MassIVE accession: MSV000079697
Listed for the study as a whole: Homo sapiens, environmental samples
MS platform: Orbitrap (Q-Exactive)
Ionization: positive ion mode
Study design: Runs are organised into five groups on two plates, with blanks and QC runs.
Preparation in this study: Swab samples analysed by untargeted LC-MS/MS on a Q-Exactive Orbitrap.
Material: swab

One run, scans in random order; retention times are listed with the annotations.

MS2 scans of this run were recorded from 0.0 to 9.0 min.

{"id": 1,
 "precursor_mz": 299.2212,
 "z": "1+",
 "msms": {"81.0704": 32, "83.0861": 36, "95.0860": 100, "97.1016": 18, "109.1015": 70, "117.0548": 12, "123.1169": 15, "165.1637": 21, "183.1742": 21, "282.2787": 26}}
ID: Ion formula C17H31O4+; adduct and structure open. Elutes at 5.0 min.
Peak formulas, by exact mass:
  81.0704 C6H9+
  83.0861 C6H11+
  95.0860 C7H11+
  97.1016 C7H13+
  109.1015 C8H13+
  117.0548 C5H9O3+
  123.1169 C9H15+
  165.1637 C12H21+
  183.1742 C12H23O+

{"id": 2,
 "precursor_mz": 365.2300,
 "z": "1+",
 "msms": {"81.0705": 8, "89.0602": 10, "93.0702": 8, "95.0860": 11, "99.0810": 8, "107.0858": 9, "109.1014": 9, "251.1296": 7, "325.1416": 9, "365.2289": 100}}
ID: Ion formula C19H34NaO5+; adduct and structure open. This ion alone may not settle the call. Elutes at 5.2 min.
Peak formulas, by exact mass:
  81.0705 C6H9+
  93.0702 C7H9+
  95.0860 C7H11+
  99.0810 C6H11O+
  107.0858 C8H11+
  109.1014 C8H13+
  365.2289 C19H34NaO5+ (precursor)

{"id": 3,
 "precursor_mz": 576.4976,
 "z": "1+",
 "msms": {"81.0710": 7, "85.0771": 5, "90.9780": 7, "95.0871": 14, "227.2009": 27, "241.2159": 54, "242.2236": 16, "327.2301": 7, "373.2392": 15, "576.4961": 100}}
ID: [M+Na]+ of Cer 34:1;O3, C34H67NO4. This ion alone may not settle the call. Elutes at 7.4 min.
Peak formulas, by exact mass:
  227.2009 C14H27O2+
  241.2159 C15H29O2+
  576.4961 C34H67NNaO4+ (precursor)

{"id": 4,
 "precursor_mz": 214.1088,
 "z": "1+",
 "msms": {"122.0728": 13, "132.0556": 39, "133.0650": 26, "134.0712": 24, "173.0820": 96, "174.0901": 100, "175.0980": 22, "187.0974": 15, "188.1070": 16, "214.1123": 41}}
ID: Ion formula C11H12N5+; adduct and structure open. Elutes at 6.9 min.
Peak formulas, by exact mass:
  132.0556 C7H6N3+ loss of C4H6N2
  134.0712 C7H8N3+ loss of C4H4N2
  173.0820 C9H9N4+ loss of C2H3N
  174.0901 C9H10N4+•
  175.0980 C9H11N4+ loss of C2HN
  187.0974 C10H11N4+ loss of HCN

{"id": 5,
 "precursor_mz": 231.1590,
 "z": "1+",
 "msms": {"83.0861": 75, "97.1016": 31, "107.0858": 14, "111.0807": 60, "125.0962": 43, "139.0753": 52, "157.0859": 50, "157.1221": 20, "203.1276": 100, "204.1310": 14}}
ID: C12H23O4+; most likely C12H22O4 as [M+H]+. No structure assigned. Class: Fatty Acyls. Elutes at 5.0 min.
Peak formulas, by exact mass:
  83.0861 C6H11+
  97.1016 C7H13+
  107.0858 C8H11+
  111.0807 C7H11O+
  157.0859 C8H13O3+ loss of C4H10O
  157.1221 C9H17O2+ loss of C3H6O2
  203.1276 C10H19O4+ loss of C2H4
Ranked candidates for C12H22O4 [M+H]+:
  Diethyl suberate, CCOC(=O)CCCCCCC(=O)OCC: 0.44
  Dodecanedioic acid, O=C(O)CCCCCCCCCCC(=O)O: 0.04
  not listed: 0.52

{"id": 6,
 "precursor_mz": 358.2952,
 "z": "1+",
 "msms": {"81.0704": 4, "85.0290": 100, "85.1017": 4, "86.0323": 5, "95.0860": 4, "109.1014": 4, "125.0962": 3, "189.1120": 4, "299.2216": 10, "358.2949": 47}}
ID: [M+H]+ of CAR 13:0, C20H39NO4 (rule-based lipid annotation). Elutes at 4.9 min.
Peak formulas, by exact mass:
  85.0290 C4H5O2+
  95.0860 C7H11+
  299.2216 C17H31O4+ loss of C3H9N
  358.2949 C20H40NO4+ (precursor)

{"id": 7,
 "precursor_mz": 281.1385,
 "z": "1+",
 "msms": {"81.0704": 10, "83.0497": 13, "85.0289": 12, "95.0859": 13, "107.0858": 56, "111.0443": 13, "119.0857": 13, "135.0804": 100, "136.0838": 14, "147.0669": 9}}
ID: Ion formula C15H21O5+; adduct and structure open. Elutes at 4.9 min.
Peak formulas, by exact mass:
  81.0704 C6H9+
  83.0497 C5H7O+
  85.0289 C4H5O2+
  95.0859 C7H11+
  107.0858 C8H11+
  111.0443 C6H7O2+
  119.0857 C9H11+
  135.0804 C9H11O+
Ranked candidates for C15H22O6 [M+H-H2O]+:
  Cc1ccc(C2OC(CO)C(O)C(C(O)CO)O2)cc1C: 0.09
  Cc1ccc(C2OCC(O)C(C(O)C(O)CO)O2)c(C)c1: 0.05
  not listed: 0.86

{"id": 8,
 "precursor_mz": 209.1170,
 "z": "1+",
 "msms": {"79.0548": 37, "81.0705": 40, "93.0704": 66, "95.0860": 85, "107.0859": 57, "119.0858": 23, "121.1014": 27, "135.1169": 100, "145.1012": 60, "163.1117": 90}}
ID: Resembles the [M+H]+ spectrum of Dihydroactinidiolide (CC1(C)CCCC2(C)OC(=O)C=C12, m/z 181.1223); the precursor differs by +CO. Likely C12H16O3, observed as [M+H]+. The link is tentative. Elutes at 4.7 min.
Peak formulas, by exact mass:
  79.0548 C6H7+
  81.0705 C6H9+
  93.0704 C7H9+
  95.0860 C7H11+
  107.0859 C8H11+
  119.0858 C9H11+ loss of C3H6O3
  121.1014 C9H13+ loss of C3H4O3
  135.1169 C10H15+ loss of C2H2O3
  145.1012 C11H13+ loss of CH2O2 + H2O
  163.1117 C11H15O+ loss of CH2O2

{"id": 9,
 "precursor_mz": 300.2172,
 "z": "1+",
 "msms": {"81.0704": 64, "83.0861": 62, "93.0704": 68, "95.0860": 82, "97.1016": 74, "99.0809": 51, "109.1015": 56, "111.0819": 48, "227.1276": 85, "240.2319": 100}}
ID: Ion formula C16H30NO4+; adduct and structure open. Elutes at 4.7 min.
Peak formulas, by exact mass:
  81.0704 C6H9+
  83.0861 C6H11+
  93.0704 C7H9+
  95.0860 C7H11+
  97.1016 C7H13+
  99.0809 C6H11O+
  109.1015 C8H13+
  227.1276 C12H19O4+ loss of C4H11N

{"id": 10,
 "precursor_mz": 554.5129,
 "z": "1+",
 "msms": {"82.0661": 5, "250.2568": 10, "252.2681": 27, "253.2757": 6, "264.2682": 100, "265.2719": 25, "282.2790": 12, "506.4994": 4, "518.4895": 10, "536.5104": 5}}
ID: C34H68NO4+; most likely C34H67NO4 as [M+H]+. No structure assigned. Elutes at 7.4 min.
Peak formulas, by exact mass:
  82.0661 C5H8N+
  252.2681 C17H34N+
  264.2682 C18H34N+
  282.2790 C18H36NO+

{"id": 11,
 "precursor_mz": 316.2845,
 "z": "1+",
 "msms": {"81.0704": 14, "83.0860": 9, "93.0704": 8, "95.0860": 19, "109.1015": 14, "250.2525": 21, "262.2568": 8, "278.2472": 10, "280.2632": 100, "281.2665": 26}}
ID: C18H38NO3+; most likely C18H37NO3 as [M+H]+. No structure assigned. Elutes at 4.6 min.
Peak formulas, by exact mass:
  81.0704 C6H9+
  83.0860 C6H11+
  93.0704 C7H9+
  95.0860 C7H11+
  109.1015 C8H13+
  250.2525 C17H32N+ loss of CH6O3
  280.2632 C18H34NO+ loss of 2 H2O

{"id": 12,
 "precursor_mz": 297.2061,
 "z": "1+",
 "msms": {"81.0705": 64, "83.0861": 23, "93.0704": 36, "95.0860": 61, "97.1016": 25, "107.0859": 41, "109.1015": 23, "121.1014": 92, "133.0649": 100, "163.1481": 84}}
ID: Ion formula C17H29O4+; adduct and structure open. Elutes at 4.7 min.
Peak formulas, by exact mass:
  81.0705 C6H9+
  83.0861 C6H11+
  93.0704 C7H9+
  95.0860 C7H11+
  97.1016 C7H13+
  107.0859 C8H11+
  109.1015 C8H13+
  121.1014 C9H13+
  133.0649 C9H9O+
  163.1481 C12H19+

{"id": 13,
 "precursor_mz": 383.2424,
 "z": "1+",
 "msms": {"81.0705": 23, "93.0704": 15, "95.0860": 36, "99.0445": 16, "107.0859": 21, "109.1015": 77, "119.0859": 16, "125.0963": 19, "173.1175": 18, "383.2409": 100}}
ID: Tentative composition C21H35O6+. Elutes at 4.9 min.
Peak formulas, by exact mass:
  81.0705 C6H9+
  93.0704 C7H9+
  95.0860 C7H11+
  99.0445 C5H7O2+
  107.0859 C8H11+
  109.1015 C8H13+
  119.0859 C9H11+
  173.1175 C9H17O3+
  383.2409 C21H35O6+ (precursor)

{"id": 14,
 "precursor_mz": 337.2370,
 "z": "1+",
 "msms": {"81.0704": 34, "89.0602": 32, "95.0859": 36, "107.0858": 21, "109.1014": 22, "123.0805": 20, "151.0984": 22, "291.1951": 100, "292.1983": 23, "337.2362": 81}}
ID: Ion formula C20H33O4+; adduct and structure open. Elutes at 5.4 min.
Peak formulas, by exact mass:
  81.0704 C6H9+
  95.0859 C7H11+
  107.0858 C8H11+
  109.1014 C8H13+
  291.1951 C18H27O3+ loss of C2H6O
  337.2362 C20H33O4+ (precursor)

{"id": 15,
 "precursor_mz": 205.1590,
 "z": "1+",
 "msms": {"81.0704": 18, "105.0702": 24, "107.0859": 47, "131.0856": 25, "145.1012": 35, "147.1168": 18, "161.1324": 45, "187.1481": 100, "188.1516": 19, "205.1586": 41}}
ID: Ion formula C14H21O+; adduct and structure open. Elutes at 5.0 min.
Peak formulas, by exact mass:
  81.0704 C6H9+
  105.0702 C8H9+
  107.0859 C8H11+ loss of C6H10O
  131.0856 C10H11+ loss of C4H10O
  145.1012 C11H13+ loss of C3H8O
  147.1168 C11H15+ loss of C3H6O
  161.1324 C12H17+ loss of C2H4O
  187.1481 C14H19+ loss of H2O
  205.1586 C14H21O+ (precursor)

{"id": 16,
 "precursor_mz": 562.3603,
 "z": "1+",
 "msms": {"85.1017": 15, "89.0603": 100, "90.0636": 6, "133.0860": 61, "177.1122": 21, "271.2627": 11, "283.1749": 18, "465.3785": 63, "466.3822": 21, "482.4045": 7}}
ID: C25H56NO10S+; most likely C25H52O10S as [M+NH4]+. No structure assigned. Elutes at 5.8 min.
Peak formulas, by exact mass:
  85.1017 C6H13+
  89.0603 C4H9O2+
  133.0860 C6H13O3+
  177.1122 C8H17O4+
  271.2627 C17H35O2+
  283.1749 C12H27O7+
  465.3785 C25H53O7+ loss of H3NO3S
Ranked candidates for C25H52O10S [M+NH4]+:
  CCCCCCCCCCCCCOCCOCCOCCOCCOCCOCCOS(=O)(=O)O: 0.47
  not listed: 0.53

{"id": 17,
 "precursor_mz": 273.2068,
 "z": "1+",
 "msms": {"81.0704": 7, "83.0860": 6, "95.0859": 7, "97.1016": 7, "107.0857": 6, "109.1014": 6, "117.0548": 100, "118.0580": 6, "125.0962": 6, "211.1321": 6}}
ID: Ion formula C15H29O4+; adduct and structure open. This ion alone may not settle the call. Elutes at 4.6 min.
Peak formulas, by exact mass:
  81.0704 C6H9+
  83.0860 C6H11+
  95.0859 C7H11+
  97.1016 C7H13+
  107.0857 C8H11+
  109.1014 C8H13+
  117.0548 C5H9O3+
  211.1321 C12H19O3+ loss of C3H10O

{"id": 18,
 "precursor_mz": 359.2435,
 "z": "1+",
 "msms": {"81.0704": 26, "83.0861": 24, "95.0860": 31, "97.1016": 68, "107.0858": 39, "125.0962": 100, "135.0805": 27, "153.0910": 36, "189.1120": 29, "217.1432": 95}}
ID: C19H35O6+; most likely C19H34O6 as [M+H]+. No structure assigned. Elutes at 5.2 min.
Peak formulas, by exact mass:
  81.0704 C6H9+
  83.0861 C6H11+
  95.0860 C7H11+
  97.1016 C7H13+
  107.0858 C8H11+
  135.0805 C9H11O+
  153.0910 C9H13O2+
  189.1120 C9H17O4+
  217.1432 C11H21O4+
Ranked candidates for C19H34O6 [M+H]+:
  CCOC(=O)CCCCCCCC(=O)OCCCCCCCC(=O)O (in silico): 0.15
  CCOC(=O)CCCCCCCOC(=O)CCCCCCCC(=O)O (in silico): 0.04
  not listed: 0.81

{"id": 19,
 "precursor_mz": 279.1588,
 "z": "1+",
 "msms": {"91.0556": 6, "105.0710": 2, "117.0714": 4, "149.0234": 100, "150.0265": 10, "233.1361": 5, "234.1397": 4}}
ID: C16H23O4+; most likely C16H22O4 as [M+H]+. No structure assigned. Class: Benzene and substituted derivatives. Elutes at 7.2 min.
Peak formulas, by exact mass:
  149.0234 C8H5O3+

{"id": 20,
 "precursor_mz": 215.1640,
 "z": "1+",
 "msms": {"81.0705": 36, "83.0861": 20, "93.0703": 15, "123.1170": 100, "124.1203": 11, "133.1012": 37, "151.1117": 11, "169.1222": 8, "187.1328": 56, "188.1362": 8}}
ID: C12H23O3+; most likely C12H22O3 as [M+H]+. No structure assigned. Elutes at 4.7 min.
Peak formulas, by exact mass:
  81.0705 C6H9+
  83.0861 C6H11+
  93.0703 C7H9+
  123.1170 C9H15+ loss of C3H8O3
  133.1012 C10H13+ loss of C2H10O3
  151.1117 C10H15O+ loss of C2H8O2
  169.1222 C10H17O2+ loss of C2H6O
  187.1328 C10H19O3+ loss of C2H4
Ranked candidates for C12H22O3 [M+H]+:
  ethyl 9-oxodecanoate, CCOC(=O)CCCCCCCC(C)=O: 0.43
  not listed: 0.57

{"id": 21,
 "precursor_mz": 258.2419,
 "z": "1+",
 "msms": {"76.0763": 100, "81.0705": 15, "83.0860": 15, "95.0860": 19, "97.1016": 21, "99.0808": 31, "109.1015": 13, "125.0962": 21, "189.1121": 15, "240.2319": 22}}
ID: Ion formula C15H32NO2+; adduct and structure open. Elutes at 5.1 min.
Peak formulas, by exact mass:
  76.0763 C3H10NO+
  81.0705 C6H9+
  83.0860 C6H11+
  95.0860 C7H11+
  97.1016 C7H13+
  99.0808 C6H11O+
  109.1015 C8H13+
  240.2319 C15H30NO+ loss of H2O

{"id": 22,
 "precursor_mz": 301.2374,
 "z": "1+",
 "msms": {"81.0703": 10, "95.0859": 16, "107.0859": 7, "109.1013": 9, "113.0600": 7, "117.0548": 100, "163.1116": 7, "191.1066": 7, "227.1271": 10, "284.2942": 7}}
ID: Ion formula C17H33O4+; adduct and structure open. Elutes at 5.1 min.
Peak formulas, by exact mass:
  81.0703 C6H9+
  95.0859 C7H11+
  107.0859 C8H11+
  109.1013 C8H13+
  113.0600 C6H9O2+
  117.0548 C5H9O3+
  163.1116 C11H15O+

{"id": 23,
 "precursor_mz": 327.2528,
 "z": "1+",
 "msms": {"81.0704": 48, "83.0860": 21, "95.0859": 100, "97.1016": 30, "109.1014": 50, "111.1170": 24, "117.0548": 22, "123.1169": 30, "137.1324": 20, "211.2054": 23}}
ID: Ion formula C19H35O4+; adduct and structure open. Elutes at 5.4 min.
Peak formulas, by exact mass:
  81.0704 C6H9+
  83.0860 C6H11+
  95.0859 C7H11+
  97.1016 C7H13+
  109.1014 C8H13+
  111.1170 C8H15+
  117.0548 C5H9O3+
  123.1169 C9H15+
  137.1324 C10H17+
  211.2054 C14H27O+

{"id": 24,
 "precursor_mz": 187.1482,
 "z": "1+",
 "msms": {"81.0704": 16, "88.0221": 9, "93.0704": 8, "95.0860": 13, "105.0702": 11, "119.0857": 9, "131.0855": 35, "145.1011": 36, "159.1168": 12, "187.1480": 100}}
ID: Ion formula C14H19+; adduct and structure open. Elutes at 5.0 min.
Peak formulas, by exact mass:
  81.0704 C6H9+
  93.0704 C7H9+ loss of C7H10
  95.0860 C7H11+ loss of C7H8
  105.0702 C8H9+ loss of C6H10
  119.0857 C9H11+ loss of C5H8
  131.0855 C10H11+ loss of C4H8
  145.1011 C11H13+ loss of C3H6
  159.1168 C12H15+ loss of C2H4
  187.1480 C14H19+ (precursor)

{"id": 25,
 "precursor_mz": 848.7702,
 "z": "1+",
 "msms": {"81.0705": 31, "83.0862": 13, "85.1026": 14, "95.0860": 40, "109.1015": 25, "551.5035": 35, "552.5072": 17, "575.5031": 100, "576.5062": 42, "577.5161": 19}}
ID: [M+NH4]+ of TG 50:2, C53H98O6 (rule-based lipid annotation). Elutes at 6.0 min.
Peak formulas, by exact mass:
  81.0705 C6H9+
  83.0862 C6H11+
  95.0860 C7H11+
  109.1015 C8H13+
  551.5035 C35H67O4+
  575.5031 C37H67O4+

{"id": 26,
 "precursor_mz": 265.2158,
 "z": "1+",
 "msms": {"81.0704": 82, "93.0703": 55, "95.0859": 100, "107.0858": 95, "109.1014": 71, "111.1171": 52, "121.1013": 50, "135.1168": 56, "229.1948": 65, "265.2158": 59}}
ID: Ion formula C17H29O2+; adduct and structure open. Elutes at 5.4 min.
Peak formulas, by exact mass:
  81.0704 C6H9+
  93.0703 C7H9+
  95.0859 C7H11+
  107.0858 C8H11+
  109.1014 C8H13+
  111.1171 C8H15+
  121.1013 C9H13+
  135.1168 C10H15+
  229.1948 C17H25+ loss of 2 H2O
  265.2158 C17H29O2+ (precursor)

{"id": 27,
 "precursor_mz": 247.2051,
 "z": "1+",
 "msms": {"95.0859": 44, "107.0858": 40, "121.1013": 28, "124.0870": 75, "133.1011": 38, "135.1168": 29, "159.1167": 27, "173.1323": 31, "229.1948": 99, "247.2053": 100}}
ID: Ion formula C17H27O+; adduct and structure open. Elutes at 5.4 min.
Peak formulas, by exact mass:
  95.0859 C7H11+
  107.0858 C8H11+
  121.1013 C9H13+
  133.1011 C10H13+
  135.1168 C10H15+
  159.1167 C12H15+ loss of C5H12O
  173.1323 C13H17+ loss of C4H10O
  229.1948 C17H25+ loss of H2O
  247.2053 C17H27O+ (precursor)
Ranked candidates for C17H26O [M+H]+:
  CC(=O)CC1(C)C2CC3(CC=C2C)C(C)CCC13: 0.13
  CCC=CCC=CCC=CCC=CCCC(C)=O (in silico): 0.03
  not listed: 0.84
